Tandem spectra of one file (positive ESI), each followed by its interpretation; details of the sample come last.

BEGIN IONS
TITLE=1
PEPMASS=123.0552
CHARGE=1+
68.050 1 C4H6N+ (C2HNO lost)
80.050 9 C5H6N+ (HNCO lost)
96.044 6 C5H6NO+ (HCN lost)
96.081 1
106.029 1 C6H4NO+ (NH3 lost)
107.060 1
111.055 1
112.039 8
123.055 100 C6H7N2O+ precursor
END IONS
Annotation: Likely formula C6H6N2O ([M+H]+, ion C6H7N2O+). Class: Pyridines and derivatives. RT = 0.3 min.
Ranked candidates for C6H6N2O [M+H]+: Nicotinamide, NC(=O)c1cccnc1 38%; 2-methanimidoylpyridin-3-ol, N=Cc1ncccc1O 14%; 4H-pyrrolo[1,2-e][1,2,5]oxadiazine, C1=NOc2cccn2C1 8%; 2-(methylideneamino)pyridin-3-ol, C=Nc1ncccc1O 5%; 6-methanimidoylpyridin-3-ol, N=Cc1ccc(O)cn1 5%; none of these 30%

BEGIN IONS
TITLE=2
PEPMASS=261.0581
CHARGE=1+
60.081 3
81.034 2 C5H5O+
85.029 13 C4H5O2+
86.097 3
104.107 16
105.110 5
106.111 3
106.114 2
145.050 2 C6H9O4+
148.050 2
169.011 2 C5H6NaO5+ (C3H8O3 lost)
176.082 5
201.037 2 C6H10NaO6+ (C2H4O2 lost)
211.022 2
229.032 36 C7H10NaO7+ (CH4O lost)
230.035 2
243.047 7 C8H12NaO7+ (H2O lost)
261.058 100 C8H14NaO8+ precursor
END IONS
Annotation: Likely formula C8H14O8 ([M+Na]+, ion C8H14NaO8+). RT = 0.3 min.
Ranked candidates for C8H14O8 [M+Na]+: mucic acid dimethyl ester, COC(=O)C(O)C(O)C(O)C(O)C(=O)OC 7%; COC1(C(=O)O)OC(CO)C(O)C(O)C1O 4%; none of these 89%

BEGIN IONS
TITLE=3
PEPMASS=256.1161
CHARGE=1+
59.066 4
75.035 4
83.086 7 C6H11+
86.097 7 C5H12N+
89.060 20 C4H9O2+
91.891 14
93.989 5 C2HNNaO2+
104.107 85 C5H14NO+
111.044 6 C6H7O2+
125.000 7
133.086 8 C6H13O3+
137.846 4
140.068 7 C5H11NNaO2+
207.066 5
214.808 5
216.066 5
239.149 11
256.116 100 C10H19NNaO5+ precursor
END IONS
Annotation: The ion is C10H19NNaO5+. This ion alone may not settle the call. RT = 0.7 min

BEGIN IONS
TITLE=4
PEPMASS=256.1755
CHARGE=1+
57.070 8 C4H9+
83.086 7 C6H11+
89.060 100 C4H9O2+
97.101 7 C7H13+
104.107 83
111.044 7 C6H7O2+
127.040 9 C6H7O3+
133.086 78 C6H13O3+
140.068 28
165.137 8
180.065 7
220.215 6
239.149 60 C10H23O6+ (NH3 lost)
END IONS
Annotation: The ion is C10H26NO6+. Class: Organooxygen compounds. RT = 0.9 min

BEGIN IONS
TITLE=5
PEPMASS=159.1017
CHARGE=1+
55.935 23
72.937 9
81.070 10 C6H9+ (C2H6O3 lost)
90.948 8
95.086 6 C7H11+ (CH2O2 + H2O lost)
97.065 100 C6H9O+ (C2H6O2 lost)
98.068 8
107.951 6
113.964 47
114.091 5
123.080 8 C8H11O+ (2 H2O lost)
128.951 29
131.974 14
135.945 15
141.091 39 C8H13O2+ (H2O lost)
142.094 4
146.961 9
153.956 4
END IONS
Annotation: Likely formula C8H14O3 ([M+H]+, ion C8H15O3+). RT = 1.0 min

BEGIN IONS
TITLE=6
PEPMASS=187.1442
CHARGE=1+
55.935 5
79.054 3 C6H7+
80.050 3 C5H6N+
81.034 7 C5H5O+
81.070 3 C6H9+
90.948 3
105.935 5
107.086 4 C8H11+ (CH8N2O2 lost)
118.967 3
123.080 4 C8H11O+ (CH8N2O lost)
124.112 19 C8H14N+ (CH5NO2 lost)
128.951 5
152.107 11 C9H14NO+ (H2O + NH3 lost)
153.091 3
163.940 7
169.134 12 C9H17N2O+ (H2O lost)
170.118 24 C9H16NO2+ (NH3 lost)
187.144 100 C9H19N2O2+ precursor
END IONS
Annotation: Likely formula C9H18N2O2 ([M+H]+, ion C9H19N2O2+). RT = 1.1 min

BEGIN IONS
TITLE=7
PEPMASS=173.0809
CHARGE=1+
67.055 7 C5H7+
81.070 42 C6H9+ (C2H4O4 lost)
83.049 5 C5H7O+ (C3H6O3 lost)
85.065 5 C5H9O+ (C3H4O3 lost)
93.070 7 C7H9+ (CH4O4 lost)
100.112 5
109.065 69 C7H9O+ (CH2O2 + H2O lost)
109.102 5
110.068 6
111.044 32 C6H7O2+ (C2H6O2 lost)
126.055 9
127.039 6 C6H7O3+ (C2H6O lost)
127.075 25 C7H11O2+ (CH2O2 lost)
137.060 100 C8H9O2+ (2 H2O lost)
138.055 7
138.063 10
155.070 18 C8H11O3+ (H2O lost)
173.081 9 C8H13O4+ precursor
END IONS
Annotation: The ion is C8H13O4+. RT = 1.1 min

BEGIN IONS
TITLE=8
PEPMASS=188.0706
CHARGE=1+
67.055 11 C5H7+
79.055 11 C6H7+
81.034 48 C5H5O+
81.070 25
94.065 19
107.086 11
109.101 14
118.065 12 C8H8N+ (C3H2O2 lost)
123.081 11
125.096 16
127.076 12
137.060 12
144.081 19 C10H10N+ (CO2 lost)
146.060 100 C9H8NO+ (C2H2O lost)
147.063 12
162.055 19 C9H8NO2+ (C2H2 lost)
172.097 14
188.071 52 C11H10NO2+ precursor
END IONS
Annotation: The ion is C11H10NO2+. RT = 1.2 min

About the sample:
Source: Homo sapiens
Acquired on: Q Exactive
Material: human milk
